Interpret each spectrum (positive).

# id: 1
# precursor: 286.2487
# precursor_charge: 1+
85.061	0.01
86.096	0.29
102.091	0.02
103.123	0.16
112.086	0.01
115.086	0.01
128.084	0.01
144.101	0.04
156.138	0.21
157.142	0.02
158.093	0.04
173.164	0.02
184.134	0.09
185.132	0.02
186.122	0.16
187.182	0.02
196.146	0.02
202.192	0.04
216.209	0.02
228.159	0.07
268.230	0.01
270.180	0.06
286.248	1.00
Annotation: Ion C15H32N3O2+, likely [M+H]+ of C15H31N3O2; structure open. Class: Carboxylic acids and derivatives. Estimated probability 0.95. RT 175 s.
Chance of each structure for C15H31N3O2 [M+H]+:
- CCCC(=O)NC(C(=O)NCCCCCN)C(C)CC (in silico): 10%
- other: 90%
Annotated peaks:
- 286.248 C15H32N3O2+ (precursor)
- 184.134 C10H18NO2+
- 173.164 C9H21N2O+
- 156.138 C9H18NO+
- 144.101 C7H14NO2+
- 115.086 C5H11N2O+
- 112.086 C5H10N3+
- 103.123 C5H15N2+
- 102.091 C5H12NO+
- 86.096 C5H12N+

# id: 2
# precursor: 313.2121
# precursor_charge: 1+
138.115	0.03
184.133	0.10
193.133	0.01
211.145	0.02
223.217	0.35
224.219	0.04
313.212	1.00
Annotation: Formula C16H28N2O4 ([M+H]+), rings plus double bonds: 4. No structure assigned. RT 178 s.
Annotated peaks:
- 313.212 C16H29N2O4+ (precursor)
- 223.217 C14H27N2+ (C2H2O4 lost)
- 211.145 C11H19N2O2+
- 193.133 C11H17N2O+
- 184.133 C10H18NO2+

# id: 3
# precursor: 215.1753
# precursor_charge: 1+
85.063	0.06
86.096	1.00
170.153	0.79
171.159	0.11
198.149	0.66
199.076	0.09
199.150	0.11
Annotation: Composition C11H23N2O2+; not identified further. Another ion of the same compound would help confirm this. Estimated probability 0.97. RT 203 s.
Annotated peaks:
- 198.149 C11H20NO2+ (NH3 lost)
- 170.153 C10H20NO+ (CH3NO lost)
- 86.096 C5H12N+

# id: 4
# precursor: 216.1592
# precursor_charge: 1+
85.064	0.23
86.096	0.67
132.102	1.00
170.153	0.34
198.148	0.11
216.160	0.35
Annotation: Ion C11H22NO3+, likely [M+H]+ of C11H21NO3; structure open. Estimated probability 1.00. RT 227 s.
Chance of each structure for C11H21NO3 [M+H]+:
- 4-methyl-2-(3-methylbutanoylamino)pentanoic acid, CC(C)CC(=O)NC(CC(C)C)C(=O)O (in silico): 5%
- 4-methyl-2-(2-methylbutanoylamino)pentanoic acid, CCC(C)C(=O)NC(CC(C)C)C(=O)O: 5%
- other: 90%
Annotated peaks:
- 216.160 C11H22NO3+ (precursor)
- 198.148 C11H20NO2+ (H2O lost)
- 170.153 C10H20NO+ (CH2O2 lost)
- 132.102 C6H14NO2+ (C5H8O lost)
- 86.096 C5H12N+
- 85.064 C5H9O+

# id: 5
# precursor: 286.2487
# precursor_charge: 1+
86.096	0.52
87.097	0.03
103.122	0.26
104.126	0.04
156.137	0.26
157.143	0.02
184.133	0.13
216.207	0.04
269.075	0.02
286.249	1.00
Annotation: Ion C15H32N3O2+, likely [M+H]+ of C15H31N3O2; structure open. Class: Carboxylic acids and derivatives. Estimated probability 0.96. RT 179 s.
Chance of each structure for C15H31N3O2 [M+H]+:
- CCCC(=O)NC(C(=O)NCCCCCN)C(C)CC (in silico): 10%
- other: 90%
Annotated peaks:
- 286.249 C15H32N3O2+ (precursor)
- 184.133 C10H18NO2+
- 156.137 C9H18NO+
- 103.122 C5H15N2+
- 86.096 C5H12N+

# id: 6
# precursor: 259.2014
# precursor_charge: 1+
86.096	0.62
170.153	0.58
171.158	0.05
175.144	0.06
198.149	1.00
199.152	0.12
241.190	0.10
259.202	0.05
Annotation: Ion C13H27N2O3+, likely [M+H]+ of C13H26N2O3; structure open. Class: Carboxylic acids and derivatives. Estimated probability 0.97. RT 206 s.
Chance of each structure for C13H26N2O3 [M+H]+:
- CC(C)CC(=O)NC(CC(C)C)C(=O)NCCO: 15%
- other: 85%
Annotated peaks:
- 259.202 C13H27N2O3+ (precursor)
- 241.190 C13H25N2O2+ (H2O lost)
- 198.149 C11H20NO2+ (C2H7NO lost)
- 175.144 C8H19N2O2+ (C5H8O lost)
- 170.153 C10H20NO+ (C3H7NO2 lost)
- 86.096 C5H12N+

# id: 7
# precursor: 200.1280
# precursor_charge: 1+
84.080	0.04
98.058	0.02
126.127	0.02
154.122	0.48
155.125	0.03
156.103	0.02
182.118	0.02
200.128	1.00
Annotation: Composition C10H18NO3+; not identified further. Estimated probability 1.00. RT 189 s.
Annotated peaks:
- 200.128 C10H18NO3+ (precursor)
- 182.118 C10H16NO2+ (H2O lost)
- 154.122 C9H16NO+ (CH2O2 lost)
- 126.127 C8H16N+ (C2H2O3 lost)
- 84.080 C5H10N+

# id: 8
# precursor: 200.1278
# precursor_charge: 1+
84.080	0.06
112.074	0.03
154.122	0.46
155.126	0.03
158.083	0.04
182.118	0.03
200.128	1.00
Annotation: Composition C10H18NO3+; not identified further. Estimated probability 1.00. RT 197 s.
Annotated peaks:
- 200.128 C10H18NO3+ (precursor)
- 182.118 C10H16NO2+ (H2O lost)
- 154.122 C9H16NO+ (CH2O2 lost)
- 84.080 C5H10N+

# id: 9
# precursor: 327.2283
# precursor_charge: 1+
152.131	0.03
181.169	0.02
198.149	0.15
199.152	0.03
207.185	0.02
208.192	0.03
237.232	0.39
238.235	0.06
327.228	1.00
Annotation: Formula only (level 4): C17H30N2O4, [M+H]+. RT 230 s.
Annotated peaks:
- 327.228 C17H31N2O4+ (precursor)
- 237.232 C15H29N2+ (C2H2O4 lost)
- 207.185 C13H23N2+
- 198.149 C11H20NO2+
- 181.169 C11H21N2+

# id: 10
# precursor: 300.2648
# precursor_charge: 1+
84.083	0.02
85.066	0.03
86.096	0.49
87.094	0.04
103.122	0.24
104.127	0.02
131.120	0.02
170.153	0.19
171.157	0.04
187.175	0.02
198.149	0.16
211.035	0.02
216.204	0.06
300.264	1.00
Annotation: Ion C16H34N3O2+, likely [M+H]+ of C16H33N3O2; structure open. Estimated probability 0.90. RT 189 s.
Annotated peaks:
- 300.264 C16H34N3O2+ (precursor)
- 198.149 C11H20NO2+
- 170.153 C10H20NO+
- 103.122 C5H15N2+
- 86.096 C5H12N+

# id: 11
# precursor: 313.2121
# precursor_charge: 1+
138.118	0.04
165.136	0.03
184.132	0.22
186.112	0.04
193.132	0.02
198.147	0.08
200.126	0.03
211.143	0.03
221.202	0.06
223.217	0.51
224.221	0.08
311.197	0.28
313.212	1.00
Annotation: Formula only (level 4): C16H28N2O4, [M+H]+. RT 180 s.
Annotated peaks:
- 313.212 C16H29N2O4+ (precursor)
- 223.217 C14H27N2+ (C2H2O4 lost)
- 211.143 C11H19N2O2+
- 200.126 C10H18NO3+
- 193.132 C11H17N2O+
- 186.112 C9H16NO3+
- 184.132 C10H18NO2+

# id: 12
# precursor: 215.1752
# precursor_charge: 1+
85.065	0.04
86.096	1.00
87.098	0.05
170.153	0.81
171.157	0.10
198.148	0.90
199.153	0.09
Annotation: Ion C11H23N2O2+, likely [M+H]+ of C11H22N2O2; structure open. Estimated probability 0.99. RT 209 s.
Annotated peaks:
- 198.148 C11H20NO2+ (NH3 lost)
- 170.153 C10H20NO+ (CH3NO lost)
- 86.096 C5H12N+
- 85.065 C5H9O+

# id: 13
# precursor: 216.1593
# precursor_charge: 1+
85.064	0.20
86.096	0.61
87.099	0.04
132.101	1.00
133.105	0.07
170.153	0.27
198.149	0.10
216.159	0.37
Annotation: Ion C11H22NO3+, likely [M+H]+ of C11H21NO3; structure open. Class: Carboxylic acids and derivatives. Estimated probability 1.00. RT 229 s.
Chance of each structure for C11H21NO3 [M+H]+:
- 4-methyl-2-(3-methylbutanoylamino)pentanoic acid, CC(C)CC(=O)NC(CC(C)C)C(=O)O (in silico): 5%
- 4-methyl-2-(2-methylbutanoylamino)pentanoic acid, CCC(C)C(=O)NC(CC(C)C)C(=O)O: 5%
- other: 90%
Annotated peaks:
- 216.159 C11H22NO3+ (precursor)
- 198.149 C11H20NO2+ (H2O lost)
- 170.153 C10H20NO+ (CH2O2 lost)
- 132.101 C6H14NO2+ (C5H8O lost)
- 86.096 C5H12N+
- 85.064 C5H9O+

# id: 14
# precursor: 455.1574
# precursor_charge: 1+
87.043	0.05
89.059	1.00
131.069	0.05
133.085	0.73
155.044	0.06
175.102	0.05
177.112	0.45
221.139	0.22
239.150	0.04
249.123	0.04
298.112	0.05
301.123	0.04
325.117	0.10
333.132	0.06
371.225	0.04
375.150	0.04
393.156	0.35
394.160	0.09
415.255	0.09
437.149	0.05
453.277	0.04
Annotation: Formula only (level 4): C20H19FN8O4, [M+H]+. RT 175 s.
Annotated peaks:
- 437.149 C20H18FN8O3+ (H2O lost)
- 393.156 C19H18FN8O+ (CH2O3 lost)
- 155.044 C6H7N2O3+
- 131.069 C6H11O3+

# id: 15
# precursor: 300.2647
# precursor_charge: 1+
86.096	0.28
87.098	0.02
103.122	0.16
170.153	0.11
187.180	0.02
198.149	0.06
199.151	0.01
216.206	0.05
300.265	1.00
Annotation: Ion C16H34N3O2+, likely [M+H]+ of C16H33N3O2; structure open. Estimated probability 0.94. RT 196 s.
Annotated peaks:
- 300.265 C16H34N3O2+ (precursor)
- 216.206 C11H26N3O+ (C5H8O lost)
- 187.180 C10H23N2O+
- 170.153 C10H20NO+
- 103.122 C5H15N2+
- 86.096 C5H12N+

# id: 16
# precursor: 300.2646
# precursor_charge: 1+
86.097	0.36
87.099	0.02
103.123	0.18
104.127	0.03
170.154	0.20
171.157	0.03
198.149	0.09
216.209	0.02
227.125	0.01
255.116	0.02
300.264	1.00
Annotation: Ion C16H34N3O2+, likely [M+H]+ of C16H33N3O2; structure open. Class: Carboxylic acids and derivatives. Estimated probability 0.91. RT 190 s.
Annotated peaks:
- 300.264 C16H34N3O2+ (precursor)
- 198.149 C11H20NO2+
- 170.154 C10H20NO+
- 103.123 C5H15N2+
- 86.097 C5H12N+

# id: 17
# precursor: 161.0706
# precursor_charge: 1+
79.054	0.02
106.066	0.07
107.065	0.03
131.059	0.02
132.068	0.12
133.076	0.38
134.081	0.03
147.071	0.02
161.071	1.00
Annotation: Ion C9H9N2O+, likely [M+H]+ of C9H8N2O; structure open. Estimated probability 0.97. RT 186 s.
Chance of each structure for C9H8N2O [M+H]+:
- N-(1H-indol-3-yl)formamide, O=CNc1c[nH]c2ccccc12: 20%
- 4-(1,3-oxazol-5-yl)aniline, Nc1ccc(-c2cnco2)cc1: 4%
- other: 76%
Annotated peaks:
- 161.071 C9H9N2O+ (precursor)
- 133.076 C8H9N2+ (CO lost)
- 132.068 C8H8N2+•
- 131.059 C8H7N2+ (CH2O lost)
- 106.066 C7H8N+ (C2HNO lost)
- 79.054 C6H7+ (C3H2N2O lost)

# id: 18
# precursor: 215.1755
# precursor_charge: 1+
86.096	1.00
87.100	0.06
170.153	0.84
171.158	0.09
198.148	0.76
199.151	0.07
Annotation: Ion C11H23N2O2+, likely [M+H]+ of C11H22N2O2; structure open. Class: Carboxylic acids and derivatives. Estimated probability 0.99. RT 205 s.
Annotated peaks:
- 198.148 C11H20NO2+ (NH3 lost)
- 170.153 C10H20NO+ (CH3NO lost)
- 86.096 C5H12N+

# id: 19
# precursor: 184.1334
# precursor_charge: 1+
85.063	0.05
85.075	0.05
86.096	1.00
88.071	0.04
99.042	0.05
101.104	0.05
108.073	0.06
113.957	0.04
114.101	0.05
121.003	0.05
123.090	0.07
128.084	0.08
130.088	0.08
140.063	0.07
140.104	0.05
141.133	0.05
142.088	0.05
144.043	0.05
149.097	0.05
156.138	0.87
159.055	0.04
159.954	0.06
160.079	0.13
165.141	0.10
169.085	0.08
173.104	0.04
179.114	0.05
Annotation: Ion C10H18NO2+, likely [M+H]+ of C10H17NO2; structure open. Estimated probability 0.92. RT 183 s.
Annotated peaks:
- 156.138 C9H18NO+ (CO lost)
- 86.096 C5H12N+ (C5H6O2 lost)

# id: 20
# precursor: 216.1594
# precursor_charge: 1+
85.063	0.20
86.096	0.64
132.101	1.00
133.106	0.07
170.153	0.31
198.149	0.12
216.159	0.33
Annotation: Ion C11H22NO3+, likely [M+H]+ of C11H21NO3; structure open. Class: Carboxylic acids and derivatives. Estimated probability 1.00. RT 228 s.
Chance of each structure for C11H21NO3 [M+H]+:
- 4-methyl-2-(3-methylbutanoylamino)pentanoic acid, CC(C)CC(=O)NC(CC(C)C)C(=O)O (in silico): 5%
- 4-methyl-2-(2-methylbutanoylamino)pentanoic acid, CCC(C)C(=O)NC(CC(C)C)C(=O)O: 5%
- other: 90%
Annotated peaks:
- 216.159 C11H22NO3+ (precursor)
- 198.149 C11H20NO2+ (H2O lost)
- 170.153 C10H20NO+ (CH2O2 lost)
- 132.101 C6H14NO2+ (C5H8O lost)
- 86.096 C5H12N+

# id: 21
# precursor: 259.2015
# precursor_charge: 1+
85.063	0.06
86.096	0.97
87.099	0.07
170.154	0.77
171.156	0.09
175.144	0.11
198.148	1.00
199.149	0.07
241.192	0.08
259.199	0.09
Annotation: Ion C13H27N2O3+, likely [M+H]+ of C13H26N2O3; structure open. Class: Carboxylic acids and derivatives. Estimated probability 0.97. RT 205 s.
Chance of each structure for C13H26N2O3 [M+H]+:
- CC(C)CC(=O)NC(CC(C)C)C(=O)NCCO: 15%
- other: 85%
Annotated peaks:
- 259.199 C13H27N2O3+ (precursor)
- 241.192 C13H25N2O2+ (H2O lost)
- 198.148 C11H20NO2+ (C2H7NO lost)
- 175.144 C8H19N2O2+ (C5H8O lost)
- 170.154 C10H20NO+ (C3H7NO2 lost)
- 86.096 C5H12N+

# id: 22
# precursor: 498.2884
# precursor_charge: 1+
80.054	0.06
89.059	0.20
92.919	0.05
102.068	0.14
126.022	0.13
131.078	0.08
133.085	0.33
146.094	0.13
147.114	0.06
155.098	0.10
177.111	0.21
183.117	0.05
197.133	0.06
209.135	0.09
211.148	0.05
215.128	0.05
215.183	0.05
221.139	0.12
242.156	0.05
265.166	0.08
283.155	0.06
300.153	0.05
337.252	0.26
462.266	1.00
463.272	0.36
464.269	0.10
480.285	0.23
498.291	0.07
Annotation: Composition C26H44NO6S+; not identified further. Estimated probability 0.97. RT 239 s.
Annotated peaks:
- 498.291 C26H44NO6S+ (precursor)
- 462.266 C26H40NO4S+ (2 H2O lost)
- 337.252 C24H33O+
- 283.155 C12H27O5S+
- 242.156 C13H24NOS+
- 215.183 C13H27S+
- 215.128 C11H19O4+
- 211.148 C16H19+
- 209.135 C13H21S+
- 197.133 C15H17+
- 126.022 C2H8NO3S+

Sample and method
Source: Homo sapiens
MS platform: maXis
Study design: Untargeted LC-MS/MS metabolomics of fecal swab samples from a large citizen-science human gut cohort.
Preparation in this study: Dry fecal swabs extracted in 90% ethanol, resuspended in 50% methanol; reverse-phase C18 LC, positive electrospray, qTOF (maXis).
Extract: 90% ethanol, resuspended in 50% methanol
Material: feces
Clinical group: unhealthy (not otherwise specified)
Dataset: AmericanGut3K dataset
